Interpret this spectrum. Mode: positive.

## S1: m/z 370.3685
55.0542  83 (C4H7+), 69.0704  208 (C5H9+), 71.0867  179, 72.0888  82, 74.0602  999 (C3H8NO+), 83.0853  151 (C6H11+), 85.1008  75 (C6H13+), 92.0705  119 (C3H10NO2+), 97.1010  291 (C7H13+), 370.3682  187 (C23H48NO2+ precursor)
Result: Composition C23H48NO2+; not identified further. (p = 0.99). Retention time: 5.0 min.

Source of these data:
Sample origin: Tunicata
Mass spectrometer: 6545 Q-TOF LC/MS
Preparation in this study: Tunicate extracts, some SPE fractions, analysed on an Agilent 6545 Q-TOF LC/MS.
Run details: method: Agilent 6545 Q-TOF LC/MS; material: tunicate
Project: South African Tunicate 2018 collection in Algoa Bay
